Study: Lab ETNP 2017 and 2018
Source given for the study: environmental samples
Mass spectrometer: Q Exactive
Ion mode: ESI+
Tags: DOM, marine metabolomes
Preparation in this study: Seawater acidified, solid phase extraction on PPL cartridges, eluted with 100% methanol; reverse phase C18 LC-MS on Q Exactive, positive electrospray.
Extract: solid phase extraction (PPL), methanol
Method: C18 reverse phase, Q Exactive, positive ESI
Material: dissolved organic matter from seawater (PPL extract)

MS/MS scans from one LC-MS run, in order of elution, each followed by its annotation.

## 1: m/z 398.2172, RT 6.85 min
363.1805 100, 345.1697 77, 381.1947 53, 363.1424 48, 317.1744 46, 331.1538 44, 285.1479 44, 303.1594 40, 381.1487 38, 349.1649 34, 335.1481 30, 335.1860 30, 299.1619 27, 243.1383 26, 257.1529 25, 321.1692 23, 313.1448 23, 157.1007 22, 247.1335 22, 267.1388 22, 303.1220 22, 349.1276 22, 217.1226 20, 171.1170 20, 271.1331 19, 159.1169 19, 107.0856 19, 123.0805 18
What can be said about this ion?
Ion C20H32NO7+, likely [M+NH4]+ of C20H28O7; structure open. (p = 0.96).
Fragment ions: 107.0856: C8H11+ | 123.0805: C8H11O+ | 157.1007: C12H13+ | 159.1169: C12H15+ | 171.1170: C13H15+ | 217.1226: C14H17O2+ | 247.1335: C15H19O3+ | 257.1529: C17H21O2+ | 267.1388: C18H19O2+ | 271.1331: C17H19O3+ | 285.1479: C18H21O3+ | 303.1220: C17H19O5+ (loss of C3H13NO2) | 303.1594: C18H23O4+ (loss of C2H9NO3) | 313.1448: C19H21O4+ (loss of CH11NO3) | 317.1744: C19H25O4+ (loss of CH7NO3) | 321.1692: C18H25O5+ (loss of C2H7NO2) | 331.1538: C19H23O5+ (loss of CH9NO2) | 335.1481: C18H23O6+ (loss of C2H9NO) | 335.1860: C19H27O5+ (loss of CH5NO2) | 345.1697: C20H25O5+ (loss of 2 H2O + NH3) | 349.1649: C19H25O6+ (loss of CH7NO) | 363.1805: C20H27O6+ (loss of H2O + NH3)

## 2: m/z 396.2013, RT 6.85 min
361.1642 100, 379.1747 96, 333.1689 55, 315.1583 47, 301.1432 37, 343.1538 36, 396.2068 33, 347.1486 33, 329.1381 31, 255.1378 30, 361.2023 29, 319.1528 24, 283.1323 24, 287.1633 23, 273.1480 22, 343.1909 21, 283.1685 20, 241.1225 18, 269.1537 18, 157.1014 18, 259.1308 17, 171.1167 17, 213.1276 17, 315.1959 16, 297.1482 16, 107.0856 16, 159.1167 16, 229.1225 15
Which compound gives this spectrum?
Ion C20H30NO7+, likely [M+NH4]+ of C20H26O7; structure open. (p = 0.94).
Fragment ions: 107.0856: C8H11+ | 157.1014: C12H13+ | 159.1167: C12H15+ | 171.1167: C13H15+ | 213.1276: C15H17O+ | 229.1225: C15H17O2+ | 255.1378: C17H19O2+ | 269.1537: C18H21O2+ | 273.1480: C17H21O3+ | 283.1323: C18H19O3+ | 283.1685: C19H23O2+ | 287.1633: C18H23O3+ | 297.1482: C19H21O3+ (loss of CH9NO4) | 301.1432: C18H21O4+ (loss of C2H9NO3) | 315.1583: C19H23O4+ (loss of CH7NO3) | 319.1528: C18H23O5+ (loss of C2H7NO2) | 329.1381: C19H21O5+ (loss of CH9NO2) | 333.1689: C19H25O5+ (loss of CH5NO2) | 343.1538: C20H23O5+ (loss of 2 H2O + NH3) | 347.1486: C19H23O6+ (loss of CH7NO) | 361.1642: C20H25O6+ (loss of H2O + NH3) | 379.1747: C20H27O7+ (loss of NH3)

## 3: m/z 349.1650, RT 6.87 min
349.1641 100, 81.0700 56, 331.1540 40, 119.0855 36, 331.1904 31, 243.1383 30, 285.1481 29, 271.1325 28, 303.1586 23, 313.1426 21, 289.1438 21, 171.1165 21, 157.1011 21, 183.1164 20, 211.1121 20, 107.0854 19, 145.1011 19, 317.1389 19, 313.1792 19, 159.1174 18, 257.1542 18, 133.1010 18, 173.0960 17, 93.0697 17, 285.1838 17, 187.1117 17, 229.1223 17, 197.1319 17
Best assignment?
Ion formula C19H25O6+; adduct and structure open. (p = 1.00).
Fragment ions: 81.0700: C6H9+ | 93.0697: C7H9+ | 107.0854: C8H11+ | 119.0855: C9H11+ | 157.1011: C12H13+ | 159.1174: C12H15+ | 171.1165: C13H15+ | 173.0960: C12H13O+ | 183.1164: C14H15+ | 187.1117: C13H15O+ | 197.1319: C15H17+ | 211.1121: C15H15O+ | 229.1223: C15H17O2+ | 243.1383: C16H19O2+ | 257.1542: C17H21O2+ (loss of C2H4O4) | 271.1325: C17H19O3+ (loss of C2H6O3) | 285.1481: C18H21O3+ (loss of CH2O2 + H2O) | 289.1438: C17H21O4+ (loss of C2H4O2) | 303.1586: C18H23O4+ (loss of CH2O2) | 313.1426: C19H21O4+ (loss of 2 H2O) | 317.1389: C18H21O5+ (loss of CH4O) | 331.1540: C19H23O5+ (loss of H2O) | 349.1641: C19H25O6+ (precursor)

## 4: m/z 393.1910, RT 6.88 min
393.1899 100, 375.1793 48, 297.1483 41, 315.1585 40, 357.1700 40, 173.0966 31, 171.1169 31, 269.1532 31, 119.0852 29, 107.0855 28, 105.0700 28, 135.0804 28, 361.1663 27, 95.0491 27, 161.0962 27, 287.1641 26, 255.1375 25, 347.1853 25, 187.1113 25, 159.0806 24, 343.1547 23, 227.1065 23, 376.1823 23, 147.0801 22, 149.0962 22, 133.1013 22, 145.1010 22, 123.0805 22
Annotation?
Ion formula C21H29O7+; adduct and structure open. Class: Prenol lipids. (p = 1.00).
Fragment ions: 95.0491: C6H7O+ | 105.0700: C8H9+ | 107.0855: C8H11+ | 119.0852: C9H11+ | 123.0805: C8H11O+ | 147.0801: C10H11O+ | 149.0962: C10H13O+ | 159.0806: C11H11O+ | 161.0962: C11H13O+ | 171.1169: C13H15+ | 173.0966: C12H13O+ | 187.1113: C13H15O+ | 227.1065: C15H15O2+ | 255.1375: C17H19O2+ | 269.1532: C18H21O2+ | 287.1641: C18H23O3+ | 297.1483: C19H21O3+ (loss of C2H8O4) | 315.1585: C19H23O4+ (loss of C2H6O3) | 343.1547: C20H23O5+ (loss of CH6O2) | 347.1853: C20H27O5+ (loss of CH2O2) | 357.1700: C21H25O5+ (loss of 2 H2O) | 361.1663: C20H25O6+ (loss of CH4O) | 375.1793: C21H27O6+ (loss of H2O) | 393.1899: C21H29O7+ (precursor)

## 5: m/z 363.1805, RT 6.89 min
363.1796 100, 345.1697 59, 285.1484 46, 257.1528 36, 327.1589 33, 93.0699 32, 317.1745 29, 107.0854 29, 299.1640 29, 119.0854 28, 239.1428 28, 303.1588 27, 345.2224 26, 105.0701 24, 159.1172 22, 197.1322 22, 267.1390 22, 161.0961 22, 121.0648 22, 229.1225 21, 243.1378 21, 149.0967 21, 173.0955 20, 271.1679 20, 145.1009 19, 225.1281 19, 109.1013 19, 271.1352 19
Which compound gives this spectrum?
Ion formula C20H27O6+; adduct and structure open. (p = 1.00).
Fragment ions: 93.0699: C7H9+ | 105.0701: C8H9+ | 107.0854: C8H11+ | 109.1013: C8H13+ | 119.0854: C9H11+ | 121.0648: C8H9O+ | 149.0967: C10H13O+ | 159.1172: C12H15+ | 161.0961: C11H13O+ | 173.0955: C12H13O+ | 197.1322: C15H17+ | 225.1281: C16H17O+ | 229.1225: C15H17O2+ | 239.1428: C17H19O+ | 243.1378: C16H19O2+ | 257.1528: C17H21O2+ | 267.1390: C18H19O2+ (loss of C2H8O4) | 271.1679: C18H23O2+ (loss of C2H4O4) | 285.1484: C18H21O3+ (loss of C2H6O3) | 299.1640: C19H23O3+ (loss of CH2O2 + H2O) | 303.1588: C18H23O4+ (loss of C2H4O2) | 317.1745: C19H25O4+ (loss of CH2O2) | 327.1589: C20H23O4+ (loss of 2 H2O) | 345.1697: C20H25O5+ (loss of H2O) | 363.1796: C20H27O6+ (precursor)

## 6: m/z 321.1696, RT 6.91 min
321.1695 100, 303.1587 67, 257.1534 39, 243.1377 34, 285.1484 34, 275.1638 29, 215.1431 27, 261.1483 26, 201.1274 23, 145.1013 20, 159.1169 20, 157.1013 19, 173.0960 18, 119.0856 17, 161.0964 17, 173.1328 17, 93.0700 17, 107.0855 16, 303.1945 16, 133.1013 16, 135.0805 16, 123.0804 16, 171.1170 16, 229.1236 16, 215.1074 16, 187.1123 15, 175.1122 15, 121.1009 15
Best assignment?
Ion formula C18H25O5+; adduct and structure open. (p = 1.00) Possibly an in-source product of 1.
Fragment ions: 93.0700: C7H9+ | 107.0855: C8H11+ | 119.0856: C9H11+ | 123.0804: C8H11O+ | 157.1013: C12H13+ | 159.1169: C12H15+ | 161.0964: C11H13O+ | 171.1170: C13H15+ | 173.0960: C12H13O+ | 173.1328: C13H17+ | 175.1122: C12H15O+ | 187.1123: C13H15O+ | 201.1274: C14H17O+ | 215.1074: C14H15O2+ | 215.1431: C15H19O+ | 243.1377: C16H19O2+ (loss of C2H6O3) | 257.1534: C17H21O2+ (loss of CH2O2 + H2O) | 261.1483: C16H21O3+ (loss of C2H4O2) | 275.1638: C17H23O3+ (loss of CH2O2) | 285.1484: C18H21O3+ (loss of 2 H2O) | 303.1587: C18H23O4+ (loss of H2O) | 321.1695: C18H25O5+ (precursor)

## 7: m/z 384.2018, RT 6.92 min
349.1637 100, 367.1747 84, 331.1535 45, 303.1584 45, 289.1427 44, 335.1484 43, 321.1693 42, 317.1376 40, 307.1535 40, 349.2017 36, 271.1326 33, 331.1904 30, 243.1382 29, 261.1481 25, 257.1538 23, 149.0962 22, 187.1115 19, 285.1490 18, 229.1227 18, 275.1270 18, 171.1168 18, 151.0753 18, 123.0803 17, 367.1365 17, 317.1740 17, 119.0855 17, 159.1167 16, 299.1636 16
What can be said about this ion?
Ion C19H30NO7+, likely [M+NH4]+ of C19H26O7; structure open. (p = 0.95).
Fragment ions: 119.0855: C9H11+ | 123.0803: C8H11O+ | 149.0962: C10H13O+ | 151.0753: C9H11O2+ | 159.1167: C12H15+ | 171.1168: C13H15+ | 187.1115: C13H15O+ | 243.1382: C16H19O2+ | 257.1538: C17H21O2+ | 261.1481: C16H21O3+ | 271.1326: C17H19O3+ | 275.1270: C16H19O4+ | 285.1490: C18H21O3+ (loss of CH9NO4) | 289.1427: C17H21O4+ (loss of C2H9NO3) | 303.1584: C18H23O4+ (loss of CH7NO3) | 307.1535: C17H23O5+ (loss of C2H7NO2) | 317.1376: C18H21O5+ (loss of CH9NO2) | 321.1693: C18H25O5+ (loss of CH5NO2) | 331.1535: C19H23O5+ (loss of 2 H2O + NH3) | 335.1484: C18H23O6+ (loss of CH7NO) | 349.1637: C19H25O6+ (loss of H2O + NH3) | 367.1747: C19H27O7+ (loss of NH3)

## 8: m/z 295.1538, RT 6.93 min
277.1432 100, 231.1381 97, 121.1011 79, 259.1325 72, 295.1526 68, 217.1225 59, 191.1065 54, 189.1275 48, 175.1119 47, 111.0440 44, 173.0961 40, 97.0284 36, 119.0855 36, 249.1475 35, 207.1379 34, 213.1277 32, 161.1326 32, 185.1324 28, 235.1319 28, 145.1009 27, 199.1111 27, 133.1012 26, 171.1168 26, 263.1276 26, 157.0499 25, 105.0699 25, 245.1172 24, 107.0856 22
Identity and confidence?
Ion C16H23O5+, likely [M+H]+ of C16H22O5; structure open. (p = 0.95).
Fragment ions: 97.0284: C5H5O2+ | 105.0699: C8H9+ | 107.0856: C8H11+ | 111.0440: C6H7O2+ | 119.0855: C9H11+ | 157.0499: C7H9O4+ | 161.1326: C12H17+ | 171.1168: C13H15+ | 173.0961: C12H13O+ | 175.1119: C12H15O+ | 185.1324: C14H17+ | 189.1275: C13H17O+ | 191.1065: C12H15O2+ | 199.1111: C14H15O+ (loss of C2H8O4) | 207.1379: C13H19O2+ (loss of C3H4O3) | 213.1277: C15H17O+ (loss of CH6O4) | 217.1225: C14H17O2+ (loss of C2H6O3) | 231.1381: C15H19O2+ (loss of CH2O2 + H2O) | 235.1319: C14H19O3+ (loss of C2H4O2) | 245.1172: C15H17O3+ (loss of CH6O2) | 249.1475: C15H21O3+ (loss of CH2O2) | 259.1325: C16H19O3+ (loss of 2 H2O) | 263.1276: C15H19O4+ (loss of CH4O) | 277.1432: C16H21O4+ (loss of H2O) | 295.1526: C16H23O5+ (precursor)

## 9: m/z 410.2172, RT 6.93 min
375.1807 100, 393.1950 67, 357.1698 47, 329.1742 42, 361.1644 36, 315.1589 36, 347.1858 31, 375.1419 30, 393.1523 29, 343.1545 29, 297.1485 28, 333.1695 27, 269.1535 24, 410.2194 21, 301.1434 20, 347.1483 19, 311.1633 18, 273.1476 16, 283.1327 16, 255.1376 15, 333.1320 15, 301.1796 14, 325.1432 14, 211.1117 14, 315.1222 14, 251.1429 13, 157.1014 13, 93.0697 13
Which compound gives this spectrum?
Ion C21H32NO7+, likely [M+NH4]+ of C21H28O7; structure open. (p = 0.95).
Fragment ions: 93.0697: C7H9+ | 157.1014: C12H13+ | 211.1117: C15H15O+ | 251.1429: C18H19O+ | 269.1535: C18H21O2+ | 273.1476: C17H21O3+ | 283.1327: C18H19O3+ | 297.1485: C19H21O3+ | 301.1434: C18H21O4+ | 301.1796: C19H25O3+ | 311.1633: C20H23O3+ (loss of CH9NO4) | 315.1222: C18H19O5+ (loss of C3H13NO2) | 315.1589: C19H23O4+ (loss of C2H9NO3) | 325.1432: C20H21O4+ (loss of CH11NO3) | 329.1742: C20H25O4+ (loss of CH7NO3) | 333.1320: C18H21O6+ (loss of C3H11NO) | 333.1695: C19H25O5+ (loss of C2H7NO2) | 343.1545: C20H23O5+ (loss of CH9NO2) | 347.1483: C19H23O6+ (loss of C2H9NO) | 347.1858: C20H27O5+ (loss of CH5NO2) | 357.1698: C21H25O5+ (loss of 2 H2O + NH3) | 361.1644: C20H25O6+ (loss of CH7NO) | 375.1807: C21H27O6+ (loss of H2O + NH3) | 410.2194: C21H32NO7+ (precursor)

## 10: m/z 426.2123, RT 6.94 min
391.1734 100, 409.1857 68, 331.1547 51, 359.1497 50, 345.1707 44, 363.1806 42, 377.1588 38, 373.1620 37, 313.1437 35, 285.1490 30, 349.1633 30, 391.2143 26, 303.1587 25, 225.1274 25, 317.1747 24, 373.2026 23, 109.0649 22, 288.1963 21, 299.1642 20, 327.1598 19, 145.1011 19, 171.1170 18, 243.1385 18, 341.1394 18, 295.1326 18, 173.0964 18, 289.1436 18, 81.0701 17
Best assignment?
Ion formula C21H32NO8+; adduct and structure open. (p = 1.00).
Fragment ions: 81.0701: C6H9+ | 109.0649: C7H9O+ | 171.1170: C13H15+ | 173.0964: C12H13O+ | 225.1274: C16H17O+ | 243.1385: C16H19O2+ | 285.1490: C18H21O3+ | 288.1963: C18H26NO2+ | 289.1436: C17H21O4+ | 295.1326: C19H19O3+ | 299.1642: C19H23O3+ | 303.1587: C18H23O4+ | 313.1437: C19H21O4+ | 317.1747: C19H25O4+ | 327.1598: C20H23O4+ (loss of CH9NO4) | 331.1547: C19H23O5+ (loss of C2H9NO3) | 341.1394: C20H21O5+ (loss of CH11NO3) | 345.1707: C20H25O5+ (loss of CH7NO3) | 349.1633: C19H25O6+ (loss of C2H7NO2) | 359.1497: C20H23O6+ (loss of CH9NO2) | 363.1806: C20H27O6+ (loss of CH5NO2) | 377.1588: C20H25O7+ (loss of CH7NO) | 391.1734: C21H27O7+ (loss of H2O + NH3) | 409.1857: C21H29O8+ (loss of NH3)

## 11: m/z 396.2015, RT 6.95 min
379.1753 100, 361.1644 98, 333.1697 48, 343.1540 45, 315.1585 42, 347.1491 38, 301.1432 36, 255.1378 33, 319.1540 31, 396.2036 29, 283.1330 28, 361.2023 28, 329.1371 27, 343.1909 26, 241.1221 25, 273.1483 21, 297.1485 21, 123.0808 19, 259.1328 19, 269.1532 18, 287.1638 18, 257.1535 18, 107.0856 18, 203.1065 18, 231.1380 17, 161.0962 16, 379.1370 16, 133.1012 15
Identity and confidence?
Ion C20H30NO7+, likely [M+NH4]+ of C20H26O7; structure open. (p = 0.98).
Fragment ions: 107.0856: C8H11+ | 123.0808: C8H11O+ | 161.0962: C11H13O+ | 203.1065: C13H15O2+ | 231.1380: C15H19O2+ | 255.1378: C17H19O2+ | 257.1535: C17H21O2+ | 259.1328: C16H19O3+ | 269.1532: C18H21O2+ | 273.1483: C17H21O3+ | 283.1330: C18H19O3+ | 287.1638: C18H23O3+ | 297.1485: C19H21O3+ (loss of CH9NO4) | 301.1432: C18H21O4+ (loss of C2H9NO3) | 315.1585: C19H23O4+ (loss of CH7NO3) | 319.1540: C18H23O5+ (loss of C2H7NO2) | 329.1371: C19H21O5+ (loss of CH9NO2) | 333.1697: C19H25O5+ (loss of CH5NO2) | 343.1540: C20H23O5+ (loss of 2 H2O + NH3) | 347.1491: C19H23O6+ (loss of CH7NO) | 361.1644: C20H25O6+ (loss of H2O + NH3) | 379.1753: C20H27O7+ (loss of NH3) | 396.2036: C20H30NO7+ (precursor)

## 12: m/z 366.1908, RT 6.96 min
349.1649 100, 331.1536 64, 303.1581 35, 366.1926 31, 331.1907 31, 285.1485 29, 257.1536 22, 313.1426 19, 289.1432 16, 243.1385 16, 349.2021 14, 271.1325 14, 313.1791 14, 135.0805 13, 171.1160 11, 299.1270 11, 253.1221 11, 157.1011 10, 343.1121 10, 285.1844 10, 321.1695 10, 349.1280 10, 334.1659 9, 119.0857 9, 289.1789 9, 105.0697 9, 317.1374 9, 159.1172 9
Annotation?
Ion formula C19H28NO6+; adduct and structure open. (p = 1.00).
Fragment ions: 105.0697: C8H9+ | 119.0857: C9H11+ | 157.1011: C12H13+ | 159.1172: C12H15+ | 171.1160: C13H15+ | 243.1385: C16H19O2+ | 253.1221: C17H17O2+ | 257.1536: C17H21O2+ | 271.1325: C17H19O3+ (loss of C2H9NO3) | 285.1485: C18H21O3+ (loss of CH7NO3) | 289.1432: C17H21O4+ (loss of C2H7NO2) | 289.1789: C18H25O3+ (loss of CH3NO3) | 299.1270: C18H19O4+ (loss of CH9NO2) | 303.1581: C18H23O4+ (loss of CH5NO2) | 313.1426: C19H21O4+ (loss of 2 H2O + NH3) | 317.1374: C18H21O5+ (loss of CH7NO) | 321.1695: C18H25O5+ (loss of CH3NO) | 331.1536: C19H23O5+ (loss of H2O + NH3) | 334.1659: C18H24NO5+ (loss of CH4O) | 349.1649: C19H25O6+ (loss of NH3) | 366.1926: C19H28NO6+ (precursor)

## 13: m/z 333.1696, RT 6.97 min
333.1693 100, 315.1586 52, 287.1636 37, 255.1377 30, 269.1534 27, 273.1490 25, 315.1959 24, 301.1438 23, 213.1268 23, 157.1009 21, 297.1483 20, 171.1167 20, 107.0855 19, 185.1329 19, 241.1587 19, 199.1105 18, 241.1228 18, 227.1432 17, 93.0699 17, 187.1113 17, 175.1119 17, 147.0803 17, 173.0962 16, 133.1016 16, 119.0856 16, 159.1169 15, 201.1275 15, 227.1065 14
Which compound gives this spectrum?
Ion formula C19H25O5+; adduct and structure open. (p = 1.00).
Fragment ions: 93.0699: C7H9+ | 107.0855: C8H11+ | 119.0856: C9H11+ | 147.0803: C10H11O+ | 157.1009: C12H13+ | 159.1169: C12H15+ | 171.1167: C13H15+ | 173.0962: C12H13O+ | 175.1119: C12H15O+ | 185.1329: C14H17+ | 187.1113: C13H15O+ | 201.1275: C14H17O+ | 213.1268: C15H17O+ | 227.1065: C15H15O2+ | 227.1432: C16H19O+ | 241.1228: C16H17O2+ (loss of C3H8O3) | 241.1587: C17H21O+ (loss of C2H4O4) | 255.1377: C17H19O2+ (loss of C2H6O3) | 269.1534: C18H21O2+ (loss of CH2O2 + H2O) | 273.1490: C17H21O3+ (loss of C2H4O2) | 287.1636: C18H23O3+ (loss of CH2O2) | 297.1483: C19H21O3+ (loss of 2 H2O) | 301.1438: C18H21O4+ (loss of CH4O) | 315.1586: C19H23O4+ (loss of H2O) | 333.1693: C19H25O5+ (precursor)

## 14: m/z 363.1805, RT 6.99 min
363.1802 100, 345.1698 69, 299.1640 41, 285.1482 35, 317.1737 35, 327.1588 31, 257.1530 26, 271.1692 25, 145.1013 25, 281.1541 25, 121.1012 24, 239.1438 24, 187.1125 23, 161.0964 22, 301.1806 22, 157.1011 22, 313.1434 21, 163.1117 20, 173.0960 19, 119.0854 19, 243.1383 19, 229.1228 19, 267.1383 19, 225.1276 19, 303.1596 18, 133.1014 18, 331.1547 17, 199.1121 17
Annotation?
Ion formula C20H27O6+; adduct and structure open. (p = 1.00).
Fragment ions: 119.0854: C9H11+ | 157.1011: C12H13+ | 161.0964: C11H13O+ | 163.1117: C11H15O+ | 173.0960: C12H13O+ | 187.1125: C13H15O+ | 199.1121: C14H15O+ | 225.1276: C16H17O+ | 229.1228: C15H17O2+ | 239.1438: C17H19O+ | 243.1383: C16H19O2+ | 257.1530: C17H21O2+ | 267.1383: C18H19O2+ (loss of C2H8O4) | 271.1692: C18H23O2+ (loss of C2H4O4) | 281.1541: C19H21O2+ (loss of CH6O4) | 285.1482: C18H21O3+ (loss of C2H6O3) | 299.1640: C19H23O3+ (loss of CH2O2 + H2O) | 301.1806: C19H25O3+ (loss of CH2O3) | 303.1596: C18H23O4+ (loss of C2H4O2) | 313.1434: C19H21O4+ (loss of CH6O2) | 317.1737: C19H25O4+ (loss of CH2O2) | 327.1588: C20H23O4+ (loss of 2 H2O) | 331.1547: C19H23O5+ (loss of CH4O) | 345.1698: C20H25O5+ (loss of H2O) | 363.1802: C20H27O6+ (precursor)

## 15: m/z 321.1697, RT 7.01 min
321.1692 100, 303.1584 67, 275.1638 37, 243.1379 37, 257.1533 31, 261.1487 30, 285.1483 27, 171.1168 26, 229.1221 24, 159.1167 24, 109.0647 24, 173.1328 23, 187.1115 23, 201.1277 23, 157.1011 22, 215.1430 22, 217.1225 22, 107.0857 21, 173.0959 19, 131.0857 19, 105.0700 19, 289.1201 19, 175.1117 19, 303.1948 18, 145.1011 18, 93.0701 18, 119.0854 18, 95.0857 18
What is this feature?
Ion formula C18H25O5+; adduct and structure open. (p = 1.00).
Fragment ions: 93.0701: C7H9+ | 95.0857: C7H11+ | 105.0700: C8H9+ | 107.0857: C8H11+ | 109.0647: C7H9O+ | 119.0854: C9H11+ | 131.0857: C10H11+ | 157.1011: C12H13+ | 159.1167: C12H15+ | 171.1168: C13H15+ | 173.0959: C12H13O+ | 173.1328: C13H17+ | 175.1117: C12H15O+ | 187.1115: C13H15O+ | 201.1277: C14H17O+ | 215.1430: C15H19O+ | 217.1225: C14H17O2+ | 229.1221: C15H17O2+ (loss of C3H8O3) | 243.1379: C16H19O2+ (loss of C2H6O3) | 257.1533: C17H21O2+ (loss of CH2O2 + H2O) | 261.1487: C16H21O3+ (loss of C2H4O2) | 275.1638: C17H23O3+ (loss of CH2O2) | 285.1483: C18H21O3+ (loss of 2 H2O) | 303.1584: C18H23O4+ (loss of H2O) | 321.1692: C18H25O5+ (precursor)

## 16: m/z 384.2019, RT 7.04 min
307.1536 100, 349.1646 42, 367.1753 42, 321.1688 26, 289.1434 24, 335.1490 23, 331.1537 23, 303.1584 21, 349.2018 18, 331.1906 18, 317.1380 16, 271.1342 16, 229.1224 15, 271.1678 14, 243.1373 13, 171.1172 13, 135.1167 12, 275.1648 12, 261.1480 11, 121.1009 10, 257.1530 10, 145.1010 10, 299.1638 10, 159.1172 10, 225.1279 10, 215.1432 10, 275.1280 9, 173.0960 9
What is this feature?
Ion C19H30NO7+, likely [M+NH4]+ of C19H26O7; structure open. (p = 0.93).
Fragment ions: 135.1167: C10H15+ | 159.1172: C12H15+ | 171.1172: C13H15+ | 173.0960: C12H13O+ | 215.1432: C15H19O+ | 225.1279: C16H17O+ | 243.1373: C16H19O2+ | 257.1530: C17H21O2+ | 261.1480: C16H21O3+ | 275.1280: C16H19O4+ | 275.1648: C17H23O3+ | 289.1434: C17H21O4+ (loss of C2H9NO3) | 303.1584: C18H23O4+ (loss of CH7NO3) | 307.1536: C17H23O5+ (loss of C2H7NO2) | 317.1380: C18H21O5+ (loss of CH9NO2) | 321.1688: C18H25O5+ (loss of CH5NO2) | 331.1537: C19H23O5+ (loss of 2 H2O + NH3) | 335.1490: C18H23O6+ (loss of CH7NO) | 349.1646: C19H25O6+ (loss of H2O + NH3) | 367.1753: C19H27O7+ (loss of NH3)

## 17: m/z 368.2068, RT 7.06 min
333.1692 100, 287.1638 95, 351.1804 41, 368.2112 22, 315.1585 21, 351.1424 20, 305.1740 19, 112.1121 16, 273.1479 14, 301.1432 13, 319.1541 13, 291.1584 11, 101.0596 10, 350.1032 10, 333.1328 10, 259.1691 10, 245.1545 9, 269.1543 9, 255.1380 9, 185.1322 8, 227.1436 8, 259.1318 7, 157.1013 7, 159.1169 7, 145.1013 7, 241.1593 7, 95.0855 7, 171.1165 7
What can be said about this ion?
Ion C19H30NO6+, likely [M+NH4]+ of C19H26O6; structure open. (p = 0.95).
Fragment ions: 95.0855: C7H11+ | 101.0596: C5H9O2+ | 157.1013: C12H13+ | 159.1169: C12H15+ | 171.1165: C13H15+ | 185.1322: C14H17+ | 227.1436: C16H19O+ | 241.1593: C17H21O+ | 245.1545: C16H21O2+ | 255.1380: C17H19O2+ | 259.1318: C16H19O3+ | 259.1691: C17H23O2+ | 269.1543: C18H21O2+ (loss of CH9NO4) | 273.1479: C17H21O3+ (loss of C2H9NO3) | 287.1638: C18H23O3+ (loss of CH7NO3) | 291.1584: C17H23O4+ (loss of C2H7NO2) | 301.1432: C18H21O4+ (loss of CH9NO2) | 305.1740: C18H25O4+ (loss of CH5NO2) | 315.1585: C19H23O4+ (loss of 2 H2O + NH3) | 319.1541: C18H23O5+ (loss of CH7NO) | 333.1692: C19H25O5+ (loss of H2O + NH3) | 351.1804: C19H27O6+ (loss of NH3) | 368.2112: C19H30NO6+ (precursor)

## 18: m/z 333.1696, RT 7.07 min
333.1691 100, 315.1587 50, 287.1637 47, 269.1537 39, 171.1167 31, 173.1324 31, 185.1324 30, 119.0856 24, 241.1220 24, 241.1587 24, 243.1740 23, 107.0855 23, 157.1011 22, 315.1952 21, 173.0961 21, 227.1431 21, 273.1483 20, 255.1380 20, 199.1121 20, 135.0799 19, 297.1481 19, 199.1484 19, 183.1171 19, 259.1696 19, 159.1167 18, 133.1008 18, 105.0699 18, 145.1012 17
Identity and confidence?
Ion formula C19H25O5+; adduct and structure open. (p = 1.00).
Fragment ions: 105.0699: C8H9+ | 107.0855: C8H11+ | 119.0856: C9H11+ | 157.1011: C12H13+ | 159.1167: C12H15+ | 171.1167: C13H15+ | 173.0961: C12H13O+ | 173.1324: C13H17+ | 183.1171: C14H15+ | 185.1324: C14H17+ | 199.1121: C14H15O+ | 199.1484: C15H19+ | 227.1431: C16H19O+ | 241.1220: C16H17O2+ (loss of C3H8O3) | 241.1587: C17H21O+ (loss of C2H4O4) | 243.1740: C17H23O+ (loss of C2H2O4) | 255.1380: C17H19O2+ (loss of C2H6O3) | 259.1696: C17H23O2+ (loss of C2H2O3) | 269.1537: C18H21O2+ (loss of CH2O2 + H2O) | 273.1483: C17H21O3+ (loss of C2H4O2) | 287.1637: C18H23O3+ (loss of CH2O2) | 297.1481: C19H21O3+ (loss of 2 H2O) | 315.1587: C19H23O4+ (loss of H2O) | 333.1691: C19H25O5+ (precursor)

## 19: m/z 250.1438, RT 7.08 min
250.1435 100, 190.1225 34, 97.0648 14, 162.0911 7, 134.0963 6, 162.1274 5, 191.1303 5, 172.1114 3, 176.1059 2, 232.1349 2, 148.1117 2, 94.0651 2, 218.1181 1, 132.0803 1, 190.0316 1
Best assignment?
Ion formula C14H20NO3+; adduct and structure open. (p = 1.00).
Fragment ions: 94.0651: C6H8N+ | 97.0648: C6H9O+ | 134.0963: C9H12N+ | 148.1117: C10H14N+ | 162.0911: C10H12NO+ (loss of C4H8O2) | 162.1274: C11H16N+ (loss of C3H4O3) | 172.1114: C12H14N+ (loss of C2H6O3) | 190.1225: C12H16NO+ (loss of C2H4O2) | 191.1303: C12H17NO+• | 250.1435: C14H20NO3+ (precursor)

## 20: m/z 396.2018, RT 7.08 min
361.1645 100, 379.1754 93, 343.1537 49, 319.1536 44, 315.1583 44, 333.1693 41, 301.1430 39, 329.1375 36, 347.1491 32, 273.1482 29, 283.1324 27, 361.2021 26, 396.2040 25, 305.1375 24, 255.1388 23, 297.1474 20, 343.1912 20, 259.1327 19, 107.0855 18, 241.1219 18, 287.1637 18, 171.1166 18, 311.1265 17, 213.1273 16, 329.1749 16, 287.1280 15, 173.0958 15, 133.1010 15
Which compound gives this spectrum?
Ion C20H30NO7+, likely [M+NH4]+ of C20H26O7; structure open. (p = 0.95).
Fragment ions: 107.0855: C8H11+ | 171.1166: C13H15+ | 173.0958: C12H13O+ | 213.1273: C15H17O+ | 255.1388: C17H19O2+ | 259.1327: C16H19O3+ | 273.1482: C17H21O3+ | 283.1324: C18H19O3+ | 287.1280: C17H19O4+ | 287.1637: C18H23O3+ | 297.1474: C19H21O3+ (loss of CH9NO4) | 301.1430: C18H21O4+ (loss of C2H9NO3) | 305.1375: C17H21O5+ (loss of C3H9NO2) | 311.1265: C19H19O4+ (loss of CH11NO3) | 315.1583: C19H23O4+ (loss of CH7NO3) | 319.1536: C18H23O5+ (loss of C2H7NO2) | 329.1375: C19H21O5+ (loss of CH9NO2) | 333.1693: C19H25O5+ (loss of CH5NO2) | 343.1537: C20H23O5+ (loss of 2 H2O + NH3) | 347.1491: C19H23O6+ (loss of CH7NO) | 361.1645: C20H25O6+ (loss of H2O + NH3) | 379.1754: C20H27O7+ (loss of NH3) | 396.2040: C20H30NO7+ (precursor)

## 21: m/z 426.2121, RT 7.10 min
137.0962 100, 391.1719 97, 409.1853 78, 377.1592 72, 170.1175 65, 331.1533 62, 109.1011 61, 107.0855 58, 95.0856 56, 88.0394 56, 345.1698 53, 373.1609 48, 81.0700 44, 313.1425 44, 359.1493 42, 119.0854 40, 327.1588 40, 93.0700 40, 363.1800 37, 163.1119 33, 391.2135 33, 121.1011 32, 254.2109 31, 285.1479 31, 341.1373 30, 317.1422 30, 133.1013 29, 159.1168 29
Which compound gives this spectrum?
Ion formula C21H32NO8+; adduct and structure open. (p = 0.98).
Fragment ions: 81.0700: C6H9+ | 93.0700: C7H9+ | 95.0856: C7H11+ | 107.0855: C8H11+ | 109.1011: C8H13+ | 119.0854: C9H11+ | 137.0962: C9H13O+ | 159.1168: C12H15+ | 163.1119: C11H15O+ | 170.1175: C9H16NO2+ | 254.2109: C15H28NO2+ | 285.1479: C18H21O3+ | 313.1425: C19H21O4+ | 327.1588: C20H23O4+ (loss of CH9NO4) | 331.1533: C19H23O5+ (loss of C2H9NO3) | 341.1373: C20H21O5+ (loss of CH11NO3) | 345.1698: C20H25O5+ (loss of CH7NO3) | 359.1493: C20H23O6+ (loss of CH9NO2) | 363.1800: C20H27O6+ (loss of CH5NO2) | 377.1592: C20H25O7+ (loss of CH7NO) | 409.1853: C21H29O8+ (loss of NH3)

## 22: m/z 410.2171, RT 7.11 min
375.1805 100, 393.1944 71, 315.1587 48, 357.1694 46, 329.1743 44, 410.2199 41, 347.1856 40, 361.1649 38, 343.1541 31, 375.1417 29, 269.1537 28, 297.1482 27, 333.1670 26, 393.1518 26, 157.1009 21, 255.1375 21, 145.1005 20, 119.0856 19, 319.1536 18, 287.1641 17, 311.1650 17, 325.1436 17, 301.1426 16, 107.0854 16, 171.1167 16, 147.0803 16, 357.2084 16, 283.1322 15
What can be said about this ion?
Ion C21H32NO7+, likely [M+NH4]+ of C21H28O7; structure open. (p = 0.97).
Fragment ions: 107.0854: C8H11+ | 119.0856: C9H11+ | 147.0803: C10H11O+ | 157.1009: C12H13+ | 171.1167: C13H15+ | 269.1537: C18H21O2+ | 283.1322: C18H19O3+ | 287.1641: C18H23O3+ | 297.1482: C19H21O3+ | 301.1426: C18H21O4+ | 311.1650: C20H23O3+ (loss of CH9NO4) | 315.1587: C19H23O4+ (loss of C2H9NO3) | 319.1536: C18H23O5+ (loss of C3H9NO2) | 325.1436: C20H21O4+ (loss of CH11NO3) | 329.1743: C20H25O4+ (loss of CH7NO3) | 343.1541: C20H23O5+ (loss of CH9NO2) | 347.1856: C20H27O5+ (loss of CH5NO2) | 357.1694: C21H25O5+ (loss of 2 H2O + NH3) | 361.1649: C20H25O6+ (loss of CH7NO) | 375.1805: C21H27O6+ (loss of H2O + NH3) | 410.2199: C21H32NO7+ (precursor)
